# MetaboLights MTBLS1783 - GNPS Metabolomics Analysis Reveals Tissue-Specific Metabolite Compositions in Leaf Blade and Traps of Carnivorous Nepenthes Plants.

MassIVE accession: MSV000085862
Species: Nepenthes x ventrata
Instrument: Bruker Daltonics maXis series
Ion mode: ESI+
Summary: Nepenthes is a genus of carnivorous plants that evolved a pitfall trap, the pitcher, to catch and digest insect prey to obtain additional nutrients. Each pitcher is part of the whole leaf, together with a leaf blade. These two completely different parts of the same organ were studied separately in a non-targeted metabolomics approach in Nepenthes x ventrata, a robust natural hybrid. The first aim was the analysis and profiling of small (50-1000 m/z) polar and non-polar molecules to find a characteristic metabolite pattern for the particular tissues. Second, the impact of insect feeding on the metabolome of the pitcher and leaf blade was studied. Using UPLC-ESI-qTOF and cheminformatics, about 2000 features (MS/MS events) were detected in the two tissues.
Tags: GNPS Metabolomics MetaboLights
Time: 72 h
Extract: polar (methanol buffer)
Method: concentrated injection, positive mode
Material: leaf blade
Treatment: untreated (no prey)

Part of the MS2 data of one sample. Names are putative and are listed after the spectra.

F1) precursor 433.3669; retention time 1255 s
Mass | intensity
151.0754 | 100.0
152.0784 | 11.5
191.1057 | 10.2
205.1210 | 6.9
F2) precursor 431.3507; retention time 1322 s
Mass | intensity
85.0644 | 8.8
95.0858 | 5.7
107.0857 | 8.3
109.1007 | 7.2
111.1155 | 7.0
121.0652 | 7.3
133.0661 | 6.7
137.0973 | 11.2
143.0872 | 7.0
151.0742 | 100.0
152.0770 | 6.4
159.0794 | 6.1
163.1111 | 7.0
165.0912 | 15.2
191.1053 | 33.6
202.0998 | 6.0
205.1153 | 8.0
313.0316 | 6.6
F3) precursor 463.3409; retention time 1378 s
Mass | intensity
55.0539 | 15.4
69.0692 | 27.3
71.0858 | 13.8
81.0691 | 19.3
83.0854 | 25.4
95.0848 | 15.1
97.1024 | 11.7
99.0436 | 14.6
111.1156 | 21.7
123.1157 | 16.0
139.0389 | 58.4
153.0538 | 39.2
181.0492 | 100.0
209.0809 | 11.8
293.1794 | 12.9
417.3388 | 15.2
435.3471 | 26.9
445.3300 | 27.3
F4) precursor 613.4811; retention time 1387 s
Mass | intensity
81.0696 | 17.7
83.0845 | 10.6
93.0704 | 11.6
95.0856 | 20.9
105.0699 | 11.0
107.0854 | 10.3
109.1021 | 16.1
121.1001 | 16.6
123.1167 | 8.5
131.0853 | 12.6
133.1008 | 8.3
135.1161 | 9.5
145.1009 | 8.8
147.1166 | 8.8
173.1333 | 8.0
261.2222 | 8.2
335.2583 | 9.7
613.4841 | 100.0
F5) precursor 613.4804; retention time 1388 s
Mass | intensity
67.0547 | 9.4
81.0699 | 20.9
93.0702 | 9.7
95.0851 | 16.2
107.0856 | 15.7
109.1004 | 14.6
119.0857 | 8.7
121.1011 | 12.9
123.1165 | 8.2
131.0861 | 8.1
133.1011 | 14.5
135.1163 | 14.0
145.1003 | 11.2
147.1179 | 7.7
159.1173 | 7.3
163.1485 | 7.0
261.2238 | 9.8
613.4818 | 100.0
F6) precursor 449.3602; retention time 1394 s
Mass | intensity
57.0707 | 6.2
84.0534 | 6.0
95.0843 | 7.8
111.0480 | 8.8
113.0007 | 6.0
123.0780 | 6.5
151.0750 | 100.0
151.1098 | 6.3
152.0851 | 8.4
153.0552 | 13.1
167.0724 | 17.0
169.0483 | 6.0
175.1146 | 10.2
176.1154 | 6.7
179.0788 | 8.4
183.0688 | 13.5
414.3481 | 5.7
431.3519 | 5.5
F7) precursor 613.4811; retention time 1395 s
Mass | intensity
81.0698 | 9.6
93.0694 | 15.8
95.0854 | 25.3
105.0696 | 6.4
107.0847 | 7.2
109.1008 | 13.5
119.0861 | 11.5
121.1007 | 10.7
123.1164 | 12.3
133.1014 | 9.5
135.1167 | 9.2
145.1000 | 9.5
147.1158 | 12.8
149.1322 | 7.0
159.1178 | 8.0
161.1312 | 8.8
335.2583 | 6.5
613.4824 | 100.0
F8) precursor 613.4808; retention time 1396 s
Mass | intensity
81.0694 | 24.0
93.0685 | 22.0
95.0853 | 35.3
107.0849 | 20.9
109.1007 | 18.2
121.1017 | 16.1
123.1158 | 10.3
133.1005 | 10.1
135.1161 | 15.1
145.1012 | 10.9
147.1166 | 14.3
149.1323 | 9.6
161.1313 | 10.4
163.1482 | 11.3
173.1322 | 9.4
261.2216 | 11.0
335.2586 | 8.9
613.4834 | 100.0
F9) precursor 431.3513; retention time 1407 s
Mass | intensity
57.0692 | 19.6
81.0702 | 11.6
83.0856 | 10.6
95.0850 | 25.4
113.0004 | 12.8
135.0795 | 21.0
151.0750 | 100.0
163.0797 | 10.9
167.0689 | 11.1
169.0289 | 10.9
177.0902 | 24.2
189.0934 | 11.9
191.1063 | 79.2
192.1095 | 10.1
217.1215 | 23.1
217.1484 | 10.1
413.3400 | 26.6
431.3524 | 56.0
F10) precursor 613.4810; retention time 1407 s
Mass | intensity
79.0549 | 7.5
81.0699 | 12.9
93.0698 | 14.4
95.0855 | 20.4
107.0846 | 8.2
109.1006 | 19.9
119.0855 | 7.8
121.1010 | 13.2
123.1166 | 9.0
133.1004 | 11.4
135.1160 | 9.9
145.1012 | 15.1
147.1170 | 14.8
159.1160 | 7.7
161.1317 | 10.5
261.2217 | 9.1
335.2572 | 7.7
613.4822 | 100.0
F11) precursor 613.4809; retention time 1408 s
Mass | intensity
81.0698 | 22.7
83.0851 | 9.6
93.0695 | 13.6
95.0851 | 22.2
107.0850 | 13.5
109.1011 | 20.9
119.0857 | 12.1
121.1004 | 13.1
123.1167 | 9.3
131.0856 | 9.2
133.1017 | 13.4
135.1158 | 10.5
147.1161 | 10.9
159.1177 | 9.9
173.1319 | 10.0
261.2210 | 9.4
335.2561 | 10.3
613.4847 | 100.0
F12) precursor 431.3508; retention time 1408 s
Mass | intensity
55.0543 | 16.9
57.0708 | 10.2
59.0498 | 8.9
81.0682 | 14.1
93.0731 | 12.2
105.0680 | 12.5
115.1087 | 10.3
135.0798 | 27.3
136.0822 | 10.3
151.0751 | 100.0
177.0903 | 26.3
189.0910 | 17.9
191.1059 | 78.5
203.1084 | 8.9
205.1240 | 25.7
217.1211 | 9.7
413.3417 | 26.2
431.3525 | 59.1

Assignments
F1 (433.3669): Likely formula C28H48O3 ([M+H]+, ion C28H49O3+). Class: Prenol lipids.
Possible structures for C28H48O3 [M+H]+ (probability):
13'-Hydroxy-gamma-tocopherol, Cc1c(O)cc2c(c1C)OC(C)(CCCC(C)CCCC(C)CCCC(C)CO)CC2, p=30%
Cc1cc(O)c(C)c2c1OC(C)(CCCC(C)CCCC(C)CCCC(C)CO)CC2 (in silico), p=4%
other, p=66%
Annotated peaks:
151.0754: C9H11O2+
191.1057: C12H15O2+
205.1210: C13H17O2+
F2 (431.3507): The ion is C28H47O3+.
Annotated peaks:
85.0644: C5H9O+
95.0858: C7H11+
107.0857: C8H11+
109.1007: C8H13+
111.1155: C8H15+
121.0652: C8H9O+
151.0742: C9H11O2+
159.0794: C11H11O+
163.1111: C11H15O+
165.0912: C10H13O2+
191.1053: C12H15O2+
F3 (463.3409): The ion is C28H47O5+.
Annotated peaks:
55.0539: C4H7+
69.0692: C5H9+
71.0858: C5H11+
81.0691: C6H9+
83.0854: C6H11+
95.0848: C7H11+
99.0436: C5H7O2+
111.1156: C8H15+
123.1157: C9H15+
139.0389: C7H7O3+
153.0538: C8H9O3+
181.0492: C9H9O4+
209.0809: C11H13O4+
435.3471: C27H47O4+ (CO lost)
445.3300: C28H45O4+ (H2O lost)
F4 (613.4811): [M+H]+ of C39H64O5. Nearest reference: DG 18:3_18:3; the fit is partial. Double-bond positions are not determined.
Annotated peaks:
81.0696: C6H9+
83.0845: C6H11+
93.0704: C7H9+
95.0856: C7H11+
105.0699: C8H9+
107.0854: C8H11+
121.1001: C9H13+
123.1167: C9H15+
131.0853: C10H11+
133.1008: C10H13+
135.1161: C10H15+
145.1009: C11H13+
147.1166: C11H15+
613.4841: precursor
F5 (613.4804): Likely formula C39H64O5 ([M+H]+, ion C39H65O5+). Class: Glycerolipids.
Annotated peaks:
67.0547: C5H7+
81.0699: C6H9+
93.0702: C7H9+
95.0851: C7H11+
107.0856: C8H11+
109.1004: C8H13+
119.0857: C9H11+
121.1011: C9H13+
123.1165: C9H15+
133.1011: C10H13+
135.1163: C10H15+
145.1003: C11H13+
613.4818: precursor
F6 (449.3602): The ion is C28H49O4+. Estimated probability 0.91.
Annotated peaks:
95.0843: C7H11+
151.0750: C9H11O2+
169.0483: C8H9O4+
431.3519: C28H47O3+ (H2O lost)
F7 (613.4811): Best ion formula, uncertain: C39H65O5+.
Annotated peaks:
81.0698: C6H9+
93.0694: C7H9+
95.0854: C7H11+
105.0696: C8H9+
107.0847: C8H11+
109.1008: C8H13+
121.1007: C9H13+
123.1164: C9H15+
133.1014: C10H13+
135.1167: C10H15+
145.1000: C11H13+
147.1158: C11H15+
149.1322: C11H17+
161.1312: C12H17+
335.2583: C21H35O3+
613.4824: precursor
F8 (613.4808): Likely formula C39H64O5 ([M+H]+, ion C39H65O5+). Class: Glycerolipids.
Annotated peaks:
81.0694: C6H9+
93.0685: C7H9+
95.0853: C7H11+
107.0849: C8H11+
109.1007: C8H13+
121.1017: C9H13+
123.1158: C9H15+
133.1005: C10H13+
135.1161: C10H15+
145.1012: C11H13+
147.1166: C11H15+
149.1323: C11H17+
161.1313: C12H17+
163.1482: C12H19+
173.1322: C13H17+
613.4834: precursor
F9 (431.3513): Best ion formula, uncertain: C28H47O3+.
Annotated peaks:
57.0692: C4H9+
81.0702: C6H9+
83.0856: C6H11+
95.0850: C7H11+
135.0795: C9H11O+
151.0750: C9H11O2+
167.0689: C9H11O3+
177.0902: C11H13O2+
191.1063: C12H15O2+
217.1215: C14H17O2+
413.3400: C28H45O2+ (H2O lost)
431.3524: precursor
F10 (613.4810): Likely formula C39H64O5 ([M+H]+, ion C39H65O5+). Estimated probability 0.95.
Annotated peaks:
81.0699: C6H9+
93.0698: C7H9+
95.0855: C7H11+
107.0846: C8H11+
109.1006: C8H13+
119.0855: C9H11+
121.1010: C9H13+
123.1166: C9H15+
133.1004: C10H13+
135.1160: C10H15+
145.1012: C11H13+
147.1170: C11H15+
159.1160: C12H15+
161.1317: C12H17+
335.2572: C21H35O3+
613.4822: precursor
F11 (613.4809): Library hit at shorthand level: DG 18:3_18:3 | C39H64O5 | [M+H]+.
Annotated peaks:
81.0698: C6H9+
83.0851: C6H11+
93.0695: C7H9+
95.0851: C7H11+
107.0850: C8H11+
109.1011: C8H13+
119.0857: C9H11+
121.1004: C9H13+
123.1167: C9H15+
131.0856: C10H11+
135.1158: C10H15+
147.1161: C11H15+
173.1319: C13H17+
261.2210: C18H29O+
613.4847: precursor
F12 (431.3508): The ion is C28H47O3+.
Annotated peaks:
55.0543: C4H7+
59.0498: C3H7O+
135.0798: C9H11O+
151.0751: C9H11O2+
177.0903: C11H13O2+
189.0910: C12H13O2+
191.1059: C12H15O2+
217.1211: C14H17O2+
413.3417: C28H45O2+ (H2O lost)
431.3525: precursor
